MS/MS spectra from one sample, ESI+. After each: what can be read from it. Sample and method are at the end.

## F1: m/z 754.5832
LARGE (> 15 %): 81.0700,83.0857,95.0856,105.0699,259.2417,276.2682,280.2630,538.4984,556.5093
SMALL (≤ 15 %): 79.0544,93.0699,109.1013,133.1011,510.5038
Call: C43H80NO9+; most likely C43H79NO9 as [M+H]+. No structure assigned. Estimated probability 0.92. It comes off at 793 s.
Fragment ions: m/z 79.0544 C6H7+; m/z 81.0700 C6H9+; m/z 83.0857 C6H11+; m/z 93.0699 C7H9+; m/z 95.0856 C7H11+; m/z 105.0699 C8H9+; m/z 109.1013 C8H13+; m/z 133.1011 C10H13+; m/z 259.2417 C19H31+; m/z 276.2682 C19H34N+; m/z 280.2630 C18H34NO+; m/z 510.5038 C36H64N+; m/z 556.5093 C37H66NO2+

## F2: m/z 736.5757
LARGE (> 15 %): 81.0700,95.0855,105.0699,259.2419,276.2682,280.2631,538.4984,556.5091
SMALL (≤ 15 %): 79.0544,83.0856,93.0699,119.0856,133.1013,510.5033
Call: C43H78NO8+; most likely C43H77NO8 as [M+H]+. No structure assigned. Estimated probability 0.93. It comes off at 794 s.
Fragment ions: m/z 79.0544 C6H7+; m/z 81.0700 C6H9+; m/z 83.0856 C6H11+; m/z 93.0699 C7H9+; m/z 95.0855 C7H11+; m/z 105.0699 C8H9+; m/z 119.0856 C9H11+; m/z 133.1013 C10H13+; m/z 259.2419 C19H31+; m/z 276.2682 C19H34N+; m/z 280.2631 C18H34NO+; m/z 510.5033 C36H64N+; m/z 538.4984 C37H64NO+; m/z 556.5091 C37H66NO2+

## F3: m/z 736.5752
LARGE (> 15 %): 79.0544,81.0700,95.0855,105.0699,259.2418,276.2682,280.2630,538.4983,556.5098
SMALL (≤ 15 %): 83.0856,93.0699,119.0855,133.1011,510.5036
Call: C43H78NO8+; most likely C43H77NO8 as [M+H]+. No structure assigned. Estimated probability 0.92. It comes off at 797 s.
Fragment ions: m/z 79.0544 C6H7+; m/z 81.0700 C6H9+; m/z 83.0856 C6H11+; m/z 93.0699 C7H9+; m/z 95.0855 C7H11+; m/z 105.0699 C8H9+; m/z 119.0855 C9H11+; m/z 133.1011 C10H13+; m/z 259.2418 C19H31+; m/z 276.2682 C19H34N+; m/z 280.2630 C18H34NO+; m/z 510.5036 C36H64N+; m/z 538.4983 C37H64NO+; m/z 556.5098 C37H66NO2+

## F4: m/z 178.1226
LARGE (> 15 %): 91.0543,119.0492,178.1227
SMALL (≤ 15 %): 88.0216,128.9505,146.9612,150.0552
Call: The ion is C11H16NO+. Estimated probability 1.00. It comes off at 799 s.
Possible structures for C11H16NO [M]+ (probability): 0.12 [(E)-2-(4-hydroxyphenyl)ethenyl]-trimethylazanium, C[N+](C)(C)C=Cc1ccc(O)cc1; 0.10 trimethyl(phenacyl)azanium, C[N+](C)(C)CC(=O)c1ccccc1; 0.06 trimethyl-(4-methylbenzoyl)azanium, Cc1ccc(C(=O)[N+](C)(C)C)cc1; 0.05 (2-formylphenyl)methyl-trimethylazanium, C[N+](C)(C)Cc1ccccc1C=O; 0.67 something else
Fragment ions: m/z 91.0543 C7H7+ loss of C4H9NO; m/z 119.0492 C8H7O+ loss of C3H9N; m/z 178.1227 C11H16NO+ (precursor)

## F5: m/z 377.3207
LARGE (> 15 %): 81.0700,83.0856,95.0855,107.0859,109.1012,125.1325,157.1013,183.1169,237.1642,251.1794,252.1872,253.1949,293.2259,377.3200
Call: The ion is C28H41+. Class: Steroids and steroid derivatives. Estimated probability 0.94. It comes off at 801 s.
Possible structures (probability): 0.10 CC(C)C(C)C=CC(C)C1CCC2C3=CC=C4C=CCCC4(C)C3=CCC21C as [M+H]+; 0.03 1alpha-hydroxyvitamin D2, C=C1C(=CC=C2CCCC3(C)C2CCC3C(C)C=CC(C)C(C)C)CC(O)CC1O as [M+H-2H2O]+; 0.87 something else
Fragment ions: m/z 81.0700 C6H9+; m/z 83.0856 C6H11+; m/z 95.0855 C7H11+; m/z 107.0859 C8H11+; m/z 109.1012 C8H13+; m/z 125.1325 C9H17+; m/z 157.1013 C12H13+; m/z 183.1169 C14H15+; m/z 237.1642 C18H21+; m/z 251.1794 C19H23+; m/z 252.1872 C19H24+•; m/z 253.1949 C19H25+; m/z 293.2259 C22H29+ loss of C6H12; m/z 377.3200 C28H41+ (precursor)

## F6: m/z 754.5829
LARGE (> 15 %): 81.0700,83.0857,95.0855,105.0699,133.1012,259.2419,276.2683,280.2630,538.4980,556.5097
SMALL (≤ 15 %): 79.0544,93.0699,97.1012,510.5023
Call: C43H80NO9+; most likely C43H79NO9 as [M+H]+. No structure assigned. Estimated probability 0.92. It comes off at 802 s.
Fragment ions: m/z 79.0544 C6H7+; m/z 81.0700 C6H9+; m/z 83.0857 C6H11+; m/z 93.0699 C7H9+; m/z 95.0855 C7H11+; m/z 97.1012 C7H13+; m/z 105.0699 C8H9+; m/z 133.1012 C10H13+; m/z 259.2419 C19H31+; m/z 276.2683 C19H34N+; m/z 280.2630 C18H34NO+; m/z 510.5023 C36H64N+; m/z 556.5097 C37H66NO2+

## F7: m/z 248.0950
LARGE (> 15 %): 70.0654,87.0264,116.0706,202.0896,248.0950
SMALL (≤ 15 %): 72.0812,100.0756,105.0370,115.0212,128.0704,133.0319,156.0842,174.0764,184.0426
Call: C10H18NO4S+; most likely C10H17NO4S as [M+H]+. No structure assigned. Class: Carboxylic acids and derivatives. Estimated probability 0.99. It comes off at 808 s.
Fragment ions: m/z 70.0654 C4H8N+; m/z 72.0812 C4H10N+; m/z 87.0264 C4H7S+; m/z 115.0212 C5H7OS+; m/z 116.0706 C5H10NO2+; m/z 128.0704 C6H10NO2+; m/z 133.0319 C5H9O2S+; m/z 156.0842 C8H14NS+ loss of C2H4O4; m/z 174.0764 C7H12NO4+ loss of C3H6S; m/z 202.0896 C9H16NO2S+ loss of CH2O2; m/z 248.0950 C10H18NO4S+ (precursor)

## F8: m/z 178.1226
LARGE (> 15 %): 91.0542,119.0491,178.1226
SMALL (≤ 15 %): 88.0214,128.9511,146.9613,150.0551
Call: The ion is C11H16NO+. Estimated probability 1.00. It comes off at 809 s.
Possible structures for C11H16NO [M]+ (probability): 0.12 [(E)-2-(4-hydroxyphenyl)ethenyl]-trimethylazanium, C[N+](C)(C)C=Cc1ccc(O)cc1; 0.10 trimethyl(phenacyl)azanium, C[N+](C)(C)CC(=O)c1ccccc1; 0.06 trimethyl-(4-methylbenzoyl)azanium, Cc1ccc(C(=O)[N+](C)(C)C)cc1; 0.05 (2-formylphenyl)methyl-trimethylazanium, C[N+](C)(C)Cc1ccccc1C=O; 0.67 something else
Fragment ions: m/z 91.0542 C7H7+ loss of C4H9NO; m/z 119.0491 C8H7O+ loss of C3H9N; m/z 178.1226 C11H16NO+ (precursor)

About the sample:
Sample origin: Ampelomyces
Mass spectrometer: Q Exactive
Preparation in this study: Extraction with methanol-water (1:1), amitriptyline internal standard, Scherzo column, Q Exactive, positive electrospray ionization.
Material: fungal Filtrate
Time: 1 month
Method: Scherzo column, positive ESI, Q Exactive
Extract: methanol-water (1:1)
Project: Tomato Endophyte Positive Mode
Tags: Tomato, Endophyte
